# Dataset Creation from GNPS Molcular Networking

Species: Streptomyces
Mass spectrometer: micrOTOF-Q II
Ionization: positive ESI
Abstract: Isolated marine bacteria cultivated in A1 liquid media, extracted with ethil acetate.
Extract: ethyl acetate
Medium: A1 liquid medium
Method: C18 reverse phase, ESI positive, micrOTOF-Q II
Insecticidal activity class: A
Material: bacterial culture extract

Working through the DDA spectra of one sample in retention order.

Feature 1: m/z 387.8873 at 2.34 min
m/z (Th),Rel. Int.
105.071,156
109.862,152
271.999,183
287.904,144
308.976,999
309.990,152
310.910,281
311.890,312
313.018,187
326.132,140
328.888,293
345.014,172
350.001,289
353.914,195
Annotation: Unassigned.

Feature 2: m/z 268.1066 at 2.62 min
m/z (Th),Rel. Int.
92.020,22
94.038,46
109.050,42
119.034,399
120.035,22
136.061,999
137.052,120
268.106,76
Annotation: Likely formula C10H13N5O4 ([M+H]+, ion C10H14N5O4+). Likely class: Purine nucleosides.
Assigned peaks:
- 268.106 C10H14N5O4+ precursor
- 136.061 C5H6N5+
- 94.038 C4H4N3+
Candidates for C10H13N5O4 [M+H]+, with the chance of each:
- Adenosine, Nc1ncnc2c1ncn2C1OC(CO)C(O)C1O 0.30
- Nc1ncnc2c1ncn2C(CO)OC(C=O)CO 0.05
- 4-(6-aminopurin-9-yl)-2-(hydroxymethyl)oxolane-3,4-diol, Nc1ncnc2c1ncn2C1(O)COC(CO)C1O 0.05
- 2-(hydroxymethyl)-5-(2-imino-1H-purin-9-yl)oxolane-3,4-diol, N=c1nc2c(c[nH]1)ncn2C1OC(CO)C(O)C1O 0.03
- none of these 0.57

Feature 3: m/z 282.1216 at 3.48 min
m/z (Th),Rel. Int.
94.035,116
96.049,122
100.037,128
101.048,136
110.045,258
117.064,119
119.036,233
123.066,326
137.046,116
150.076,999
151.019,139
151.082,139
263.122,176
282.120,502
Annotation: The ion is C11H16N5O4+.
Assigned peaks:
- 282.120 C11H16N5O4+ precursor
- 137.046 C5H5N4O+

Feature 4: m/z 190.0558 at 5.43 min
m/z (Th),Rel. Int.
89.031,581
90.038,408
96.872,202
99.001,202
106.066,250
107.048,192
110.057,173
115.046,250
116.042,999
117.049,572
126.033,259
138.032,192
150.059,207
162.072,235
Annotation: No annotation.

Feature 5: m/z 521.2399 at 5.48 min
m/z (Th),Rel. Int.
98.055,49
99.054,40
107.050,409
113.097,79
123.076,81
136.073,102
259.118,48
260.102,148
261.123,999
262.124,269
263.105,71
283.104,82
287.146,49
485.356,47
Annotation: The ion is C28H33N4O6+. Likely class: Carboxylic acids and derivatives.
Assigned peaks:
- 263.105 C18H15O2+
- 261.123 C14H17N2O3+
- 260.102 C13H14N3O3+
- 123.076 C3H11N2O3+
- 113.097 C7H13O+
- 107.050 C7H7O+
- 99.054 C4H7N2O+

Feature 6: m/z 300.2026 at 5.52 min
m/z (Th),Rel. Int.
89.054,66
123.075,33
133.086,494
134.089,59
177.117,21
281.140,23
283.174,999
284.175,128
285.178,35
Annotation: C12H26O7, seen as [M+NH4]+; assigned to Hexaethylene glycol, OCCOCCOCCOCCOCCOCCO. Likely class: Organooxygen compounds.
Assigned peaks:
- 283.174 C12H27O7+ loss of NH3
- 133.086 C6H13O3+
Candidates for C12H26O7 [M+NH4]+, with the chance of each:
- Hexaethylene glycol, OCCOCCOCCOCCOCCOCCO 0.93
- none of these 0.07

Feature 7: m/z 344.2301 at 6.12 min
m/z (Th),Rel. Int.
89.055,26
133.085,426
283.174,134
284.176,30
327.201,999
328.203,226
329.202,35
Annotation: C14H30O8, seen as [M+NH4]+; assigned to heptaethylene glycol, OCCOCCOCCOCCOCCOCCOCCO. Likely class: Organooxygen compounds.
Assigned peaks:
- 327.201 C14H31O8+ loss of NH3
- 283.174 C12H27O7+ loss of C2H7NO
- 133.085 C6H13O3+
Candidates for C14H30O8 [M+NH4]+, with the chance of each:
- heptaethylene glycol, OCCOCCOCCOCCOCCOCCOCCO 0.96
- none of these 0.04

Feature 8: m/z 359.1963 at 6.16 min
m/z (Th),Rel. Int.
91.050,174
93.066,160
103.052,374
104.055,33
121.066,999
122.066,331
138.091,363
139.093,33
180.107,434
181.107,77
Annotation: The ion is C20H27N2O4+.
Assigned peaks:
- 138.091 C8H12NO+
- 121.066 C8H9O+
- 103.052 C8H7+
- 93.066 C2H9N2O2+
- 91.050 C2H7N2O2+

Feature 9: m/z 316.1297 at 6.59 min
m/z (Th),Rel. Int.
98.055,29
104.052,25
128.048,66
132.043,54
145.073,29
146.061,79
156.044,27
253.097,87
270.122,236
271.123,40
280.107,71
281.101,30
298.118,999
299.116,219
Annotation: The ion is C16H18N3O4+.
Assigned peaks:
- 298.118 C16H16N3O3+ loss of H2O
- 280.107 C16H14N3O2+ loss of 2 H2O
- 270.122 C15H16N3O2+ loss of CH2O2
- 253.097 C15H13N2O2+ loss of CH5NO2
- 146.061 C9H8NO+
- 132.043 C8H6NO+
- 128.048 C9H6N+

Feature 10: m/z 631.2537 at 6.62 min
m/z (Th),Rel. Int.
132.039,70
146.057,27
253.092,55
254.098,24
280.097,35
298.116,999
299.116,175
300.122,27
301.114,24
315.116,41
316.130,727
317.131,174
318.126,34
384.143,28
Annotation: The ion is C32H35N6O8+.
Assigned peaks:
- 132.039 C3H6N3O3+

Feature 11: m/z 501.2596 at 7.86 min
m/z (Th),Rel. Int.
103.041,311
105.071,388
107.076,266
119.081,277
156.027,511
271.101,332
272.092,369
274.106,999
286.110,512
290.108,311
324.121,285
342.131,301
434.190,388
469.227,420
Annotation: No confident match or formula.

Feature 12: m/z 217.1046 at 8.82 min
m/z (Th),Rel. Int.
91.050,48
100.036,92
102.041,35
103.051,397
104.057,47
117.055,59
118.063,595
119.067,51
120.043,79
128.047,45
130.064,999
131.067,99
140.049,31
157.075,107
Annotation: No annotation.

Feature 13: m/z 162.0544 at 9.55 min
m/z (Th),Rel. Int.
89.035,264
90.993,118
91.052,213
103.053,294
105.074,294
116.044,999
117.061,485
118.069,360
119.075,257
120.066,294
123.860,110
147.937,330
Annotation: Unknown.

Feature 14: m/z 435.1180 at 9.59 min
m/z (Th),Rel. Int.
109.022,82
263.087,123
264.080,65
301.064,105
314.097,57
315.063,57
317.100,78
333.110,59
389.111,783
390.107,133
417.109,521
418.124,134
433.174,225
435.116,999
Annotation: Not annotated.

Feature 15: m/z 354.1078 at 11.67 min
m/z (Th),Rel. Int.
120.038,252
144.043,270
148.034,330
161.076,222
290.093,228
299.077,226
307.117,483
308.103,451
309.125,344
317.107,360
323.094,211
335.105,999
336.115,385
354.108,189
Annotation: C16H18F2N3O2S+ fits the precursor and fragments; [M+H]+ of C16H17F2N3O2S. Structure not assigned.
Assigned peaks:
- 354.108 C16H18F2N3O2S+ precursor
- 308.103 C15H16F2N3S+ loss of CH2O2
- 290.093 C14H16N3O2S+ loss of C2H2F2
- 148.034 C4H7FN3S+
- 144.043 C9H6NO+

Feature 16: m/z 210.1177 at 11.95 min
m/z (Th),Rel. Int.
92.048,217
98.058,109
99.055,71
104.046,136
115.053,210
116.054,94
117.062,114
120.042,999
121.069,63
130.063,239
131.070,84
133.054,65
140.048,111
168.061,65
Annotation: No confident match or formula.

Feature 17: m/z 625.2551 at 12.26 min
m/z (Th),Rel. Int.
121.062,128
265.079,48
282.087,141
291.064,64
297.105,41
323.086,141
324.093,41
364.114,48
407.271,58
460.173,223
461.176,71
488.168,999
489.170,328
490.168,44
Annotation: Likely formula C36H36N2O8 ([M+H]+, ion C36H37N2O8+).
Assigned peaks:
- 490.168 C31H24NO5+
- 488.168 C28H26NO7+
- 460.173 C27H26NO6+
- 364.114 C21H18NO5+
- 297.105 C13H17N2O6+
- 291.064 C18H11O4+
- 265.079 C12H13N2O5+
- 121.062 C3H9N2O3+
Candidates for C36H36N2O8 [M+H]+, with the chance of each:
- Cannabisin D, COc1cc(C2c3cc(O)c(OC)cc3C=C(C(=O)NCCc3ccc(O)cc3)C2C(=O)NCCc2ccc(O)cc2)ccc1O 0.11
- COc1cc(C2c3cc(O)c(OC)cc3C(=CC(=O)NCCc3ccc(O)cc3)C2C(=O)NCCc2ccc(O)cc2)ccc1O 0.05
- Grossamide or its isomer, COc1cc(C2Oc3c(OC)cc(C=CC(=O)NCCc4ccc(O)cc4)cc3C2C(=O)NCCc2ccc(O)cc2)ccc1O 0.03
- COc1cc(C=C(C(=O)NCCc2ccc(O)cc2)C(=Cc2ccc(O)c(OC)c2)C(=O)NCCc2ccc(O)cc2)ccc1O 0.03
- none of these 0.78

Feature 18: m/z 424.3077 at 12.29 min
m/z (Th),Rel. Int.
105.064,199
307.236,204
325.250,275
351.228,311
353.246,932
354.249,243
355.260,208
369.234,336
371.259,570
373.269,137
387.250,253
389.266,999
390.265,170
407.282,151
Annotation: The ion is C24H42NO5+.
Assigned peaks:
- 390.265 C23H36NO4+ loss of CH6O
- 389.266 C24H37O4+ loss of H2O + NH3
- 371.259 C24H35O3+ loss of 2 H2O + NH3
- 353.246 C24H33O2+ loss of H9NO3
- 325.250 C23H33O+ loss of CH9NO4

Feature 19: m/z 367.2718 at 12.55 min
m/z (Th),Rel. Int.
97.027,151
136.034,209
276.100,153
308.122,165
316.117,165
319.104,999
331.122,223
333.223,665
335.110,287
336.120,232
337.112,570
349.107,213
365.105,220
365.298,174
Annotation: No annotation.

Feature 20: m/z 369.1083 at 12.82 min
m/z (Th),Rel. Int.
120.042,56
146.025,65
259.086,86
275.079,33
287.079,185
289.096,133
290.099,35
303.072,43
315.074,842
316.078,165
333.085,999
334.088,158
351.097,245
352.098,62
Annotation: Likely formula C19H16N2O6 ([M+H]+, ion C19H17N2O6+).
Assigned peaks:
- 351.097 C19H15N2O5+ loss of H2O
- 333.085 C19H13N2O4+ loss of 2 H2O
- 315.074 C19H11N2O3+ loss of 3 H2O
- 289.096 C18H13N2O2+ loss of CH4O4
- 287.079 C18H11N2O2+ loss of CH6O4
- 259.086 C17H11N2O+
- 120.042 C7H6NO+
